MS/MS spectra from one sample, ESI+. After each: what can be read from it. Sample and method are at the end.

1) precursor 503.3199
72.0809 ... 0.04 "C4H10N+"
86.0965 ... 1.00 "C5H12N+"
87.0443 ... 0.04
89.0598 ... 0.41 "C4H9O2+"
99.0919 ... 0.04 "C5H11N2+"
128.1071 ... 0.10 "C7H14NO+"
133.0862 ... 0.19 "C6H13O3+"
156.1134 ... 0.19 "C7H14N3O+"
158.0814 ... 0.06 "C7H12NO3+"
173.1285 ... 0.08 "C8H17N2O2+"
174.1318 ... 0.06
176.0921 ... 0.46 "C7H14NO4+"
181.1090 ... 0.08 "C8H13N4O+"
182.0926 ... 0.06 "C8H12N3O2+"
185.1653 ... 0.06 "C10H21N2O+"
186.1688 ... 0.05
193.1184 ... 0.05 "C7H17N2O4+"
201.1236 ... 0.04
202.1274 ... 0.04
218.1141 ... 0.66 "C8H16N3O4+"
235.1409 ... 0.04
288.1930 ... 0.06
296.1614 ... 0.11 "C14H22N3O4+"
313.1871 ... 0.06 "C14H25N4O4+"
314.1726 ... 0.05
331.1982 ... 0.33 "C14H27N4O5+"
348.2271 ... 0.04
503.3190 ... 0.87 "precursor"
ID: Likely formula C22H42N6O7 ([M+H]+, ion C22H43N6O7+). RT 238 s.

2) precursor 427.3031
70.0651 ... 0.06 "C4H8N+"
82.0651 ... 0.06 "C5H8N+"
86.0963 ... 1.00 "C5H12N+"
98.0838 ... 0.05
99.0916 ... 0.67 "C5H11N2+"
100.0756 ... 0.13 "C5H10NO+"
128.1070 ... 0.07 "C7H14NO+"
141.1135 ... 0.11 "C6H13N4+"
142.0975 ... 0.10 "C6H12N3O+"
167.1544 ... 0.04 "C10H19N2+"
195.1493 ... 0.09 "C11H19N2O+"
212.1759 ... 0.12 "C11H22N3O+"
237.1713 ... 0.05 "C12H21N4O+"
367.2706 ... 0.10 "C19H35N4O3+"
409.2924 ... 0.20 "C20H37N6O3+"
427.3030 ... 0.18 "precursor"
ID: C20H38N6O4, seen as [M+H]+. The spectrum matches leupeptin, CC(=O)NC(CC(C)C)C(=O)NC(CC(C)C)C(=O)NC(C=O)CCCN=C(N)N (MSI level 2). A positional isomer or stereoisomer could give the same spectrum. Belongs to Organic acids and derivatives / Carboxylic acids and derivatives. RT 239 s.

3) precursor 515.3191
70.0651 ... 0.16 "C4H8N+"
72.0806 ... 0.10 "C4H10N+"
86.0963 ... 1.00 "C5H12N+"
99.0917 ... 0.06 "C5H11N2+"
143.1179 ... 0.22 "C7H15N2O+"
171.1131 ... 0.15 "C8H15N2O2+"
193.1091 ... 0.09 "C9H13N4O+"
211.1193 ... 0.38 "C9H15N4O2+"
212.1040 ... 0.17
246.9370 ... 0.05
294.0796 ... 0.05
306.1929 ... 0.07 "C15H24N5O2+"
324.2043 ... 0.08
327.2044 ... 0.12 "C17H29NO5+•"
412.2901 ... 0.08
479.2983 ... 0.09 "C23H39N6O5+"
491.9861 ... 0.05
ID: Composition C23H43N6O7+; not identified further. Another ion of the same compound would help confirm this. RT 240 s.

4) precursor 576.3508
86.0966 ... 0.08 "C5H12N+"
110.0713 ... 0.60 "C5H8N3+"
116.0707 ... 0.28 "C5H10NO2+"
178.1339 ... 0.12 "C10H16N3+"
183.1494 ... 0.72 "C10H19N2O+"
206.1291 ... 0.04
211.1442 ... 0.69 "C11H19N2O2+"
223.1556 ... 0.81 "C11H19N4O+"
229.1545 ... 0.07 "C11H21N2O3+"
251.1504 ... 1.00 "C12H19N4O2+"
324.2277 ... 0.03
326.2075 ... 0.48
461.2867 ... 0.12 "C23H37N6O4+"
576.3480 ... 0.08 "precursor"
ID: Likely formula C28H45N7O6 ([M+H]+, ion C28H46N7O6+). Likely class: Polypeptides. RT 233 s.
Structure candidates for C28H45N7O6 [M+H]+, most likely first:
- CC(C)CC(NC(=O)C1CCCN1C(=O)C(CC(C)C)NC(=O)C(N)Cc1cnc[nH]1)C(=O)N1CCCC1C(=O)O, p=0.30
- CC(C)CC(N)C(=O)NC(Cc1cnc[nH]1)C(=O)N1CCCC1C(=O)NC(CC(C)C)C(=O)N1CCCC1C(=O)O (in silico), p=0.04
- other, p=0.66

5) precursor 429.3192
69.0696 ... 0.05 "C5H9+"
72.0804 ... 0.06 "C4H10N+"
84.0806 ... 0.07 "C5H10N+"
86.0961 ... 1.00 "C5H12N+"
87.0994 ... 0.03
99.0913 ... 0.07 "C5H11N2+"
102.0910 ... 0.25 "C5H12NO+"
128.1068 ... 0.06 "C7H14NO+"
140.1431 ... 0.10 "C9H18N+"
144.1129 ... 0.30 "C6H14N3O+"
155.0814 ... 0.08 "C7H11N2O2+"
156.1129 ... 0.09 "C7H14N3O+"
161.1395 ... 0.04 "C6H17N4O+"
172.1081 ... 0.03
183.1492 ... 0.17 "C10H19N2O+"
197.1648 ... 0.23 "C11H21N2O+"
211.1444 ... 0.03
214.1917 ... 0.04 "C11H24N3O+"
225.1600 ... 0.32 "C12H21N2O2+"
240.1709 ... 0.08 "C12H22N3O2+"
257.1975 ... 0.17 "C12H25N4O2+"
429.3192 ... 0.39 "precursor"
ID: Likely formula C20H40N6O4 ([M+H]+, ion C20H41N6O4+). Likely class: Carboxylic acids and derivatives. RT 236 s.
Structure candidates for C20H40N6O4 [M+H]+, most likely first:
- Acetyl-leucyl-leucyl-argininol, CC(=O)NC(CC(C)C)C(=O)NC(CC(C)C)C(=O)NC(CO)CCCNC(=N)N, p=0.18
- Acetyl-leucyl-isoleucyl-argininol, CCC(C)C(NC(=O)C(CC(C)C)NC(C)=O)C(=O)NC(CO)CCCNC(=N)N, p=0.10
- other, p=0.72

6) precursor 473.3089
70.0650 ... 0.14 "C4H8N+"
84.0806 ... 0.03
86.0963 ... 1.00 "C5H12N+"
127.0871 ... 0.04 "C6H11N2O+"
128.1069 ... 0.11 "C7H14NO+"
142.0974 ... 0.04
146.0812 ... 0.32 "C6H12NO3+"
156.1133 ... 0.31 "C7H14N3O+"
163.1081 ... 0.05 "C6H15N2O3+"
170.0926 ... 0.03
188.1032 ... 0.51 "C7H14N3O3+"
199.0719 ... 0.04
205.1299 ... 0.06 "C7H17N4O3+"
276.1932 ... 0.04
284.1630 ... 0.05
301.1883 ... 0.36
473.3091 ... 0.64 "precursor"
ID: Likely formula C21H40N6O6 ([M+H]+, ion C21H41N6O6+). RT 231 s.

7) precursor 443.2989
69.0699 ... 0.05 "C5H9+"
70.0651 ... 0.12 "C4H8N+"
86.0964 ... 1.00 "C5H12N+"
112.0871 ... 0.03
115.0866 ... 0.06 "C5H11N2O+"
116.0707 ... 0.08 "C5H10NO2+"
128.1070 ... 0.06 "C7H14NO+"
156.1133 ... 0.19 "C7H14N3O+"
158.0926 ... 0.14 "C6H12N3O2+"
175.1192 ... 0.51 "C6H15N4O2+"
271.1772 ... 0.21 "C12H23N4O3+"
443.2982 ... 0.37 "precursor"
ID: Likely formula C20H38N6O5 ([M+H]+, ion C20H39N6O5+). RT 241 s.
Structure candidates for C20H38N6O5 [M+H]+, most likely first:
- Leupeptin acid, CC(=O)NC(CC(C)C)C(=O)NC(CC(C)C)C(=O)NC(CCCN=C(N)N)C(=O)O, p=0.30
- other, p=0.70

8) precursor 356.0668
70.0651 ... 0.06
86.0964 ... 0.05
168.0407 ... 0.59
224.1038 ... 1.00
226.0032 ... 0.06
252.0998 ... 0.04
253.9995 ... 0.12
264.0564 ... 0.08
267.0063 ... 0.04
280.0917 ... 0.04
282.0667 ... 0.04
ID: Unknown. RT 233 s.

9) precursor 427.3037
69.0695 ... 0.05
70.0648 ... 0.05
82.0648 ... 0.05 "C5H8N+"
86.0961 ... 1.00 "C5H12N+"
98.0836 ... 0.04
99.0913 ... 0.57 "C5H11N2+"
100.0753 ... 0.10 "C5H10NO+"
128.1067 ... 0.06 "C7H14NO+"
141.1132 ... 0.11 "C6H13N4+"
142.0972 ... 0.08 "C6H12N3O+"
167.1541 ... 0.03 "C10H19N2+"
195.1491 ... 0.04 "C11H19N2O+"
212.1757 ... 0.08 "C11H22N3O+"
215.1390 ... 0.05
237.1711 ... 0.04 "C12H21N4O+"
367.2708 ... 0.07 "C19H35N4O3+"
409.2931 ... 0.15 "C20H37N6O3+"
427.3036 ... 0.11 "precursor"
ID: Neutral formula C20H38N6O4 ([M+H]+); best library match leupeptin, SMILES CC(=O)NC(CC(C)C)C(=O)NC(CC(C)C)C(=O)NC(C=O)CCCN=C(N)N. Isomers are not excluded. RT 232 s.

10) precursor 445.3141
82.0651 ... 0.06 "C5H8N+"
86.0964 ... 1.00 "C5H12N+"
98.0839 ... 0.05
99.0917 ... 0.74 "C5H11N2+"
100.0757 ... 0.13 "C5H10NO+"
128.1070 ... 0.07 "C7H14NO+"
141.1136 ... 0.12 "C6H13N4+"
142.0976 ... 0.12 "C6H12N3O+"
167.1544 ... 0.04 "C10H19N2+"
195.1493 ... 0.10 "C11H19N2O+"
212.1761 ... 0.14 "C11H22N3O+"
237.1714 ... 0.07 "C12H21N4O+"
269.1866 ... 0.03
367.2707 ... 0.15 "C19H35N4O3+"
409.2926 ... 0.29 "C20H37N6O3+"
427.3033 ... 0.37 "C20H39N6O4+"
445.3136 ... 0.07 "precursor"
ID: Likely formula C20H40N6O5 ([M+H]+, ion C20H41N6O5+). Likely class: Carboxylic acids and derivatives. RT 238 s.

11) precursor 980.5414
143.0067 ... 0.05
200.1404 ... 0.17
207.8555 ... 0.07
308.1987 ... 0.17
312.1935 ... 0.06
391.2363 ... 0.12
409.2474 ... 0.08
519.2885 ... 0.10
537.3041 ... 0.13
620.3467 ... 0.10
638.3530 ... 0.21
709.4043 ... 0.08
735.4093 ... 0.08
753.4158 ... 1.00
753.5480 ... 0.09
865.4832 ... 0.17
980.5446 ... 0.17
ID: No confident match or formula. RT 244 s.

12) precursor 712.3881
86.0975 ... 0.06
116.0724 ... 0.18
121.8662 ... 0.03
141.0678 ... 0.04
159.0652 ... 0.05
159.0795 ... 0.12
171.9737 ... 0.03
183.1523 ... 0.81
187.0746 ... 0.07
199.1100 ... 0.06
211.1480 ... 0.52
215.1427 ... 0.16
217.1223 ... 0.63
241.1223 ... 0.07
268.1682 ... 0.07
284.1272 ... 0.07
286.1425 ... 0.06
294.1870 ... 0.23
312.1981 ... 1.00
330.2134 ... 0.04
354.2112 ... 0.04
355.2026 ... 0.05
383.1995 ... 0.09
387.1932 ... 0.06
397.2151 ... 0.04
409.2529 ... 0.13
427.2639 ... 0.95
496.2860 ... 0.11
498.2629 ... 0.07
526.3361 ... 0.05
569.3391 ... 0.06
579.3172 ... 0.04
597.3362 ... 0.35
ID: Unassigned. RT 234 s.

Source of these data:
Sample origin: Burkholderia
MS platform: Orbitrap ID-X
Preparation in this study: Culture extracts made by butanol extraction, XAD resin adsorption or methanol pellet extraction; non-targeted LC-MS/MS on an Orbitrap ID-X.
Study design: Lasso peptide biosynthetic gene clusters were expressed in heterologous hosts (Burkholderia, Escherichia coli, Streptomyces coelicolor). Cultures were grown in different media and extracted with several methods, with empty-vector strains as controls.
Method: Orbitrap ID-X LC-MS/MS
Medium: M20
Extract: butanol
Data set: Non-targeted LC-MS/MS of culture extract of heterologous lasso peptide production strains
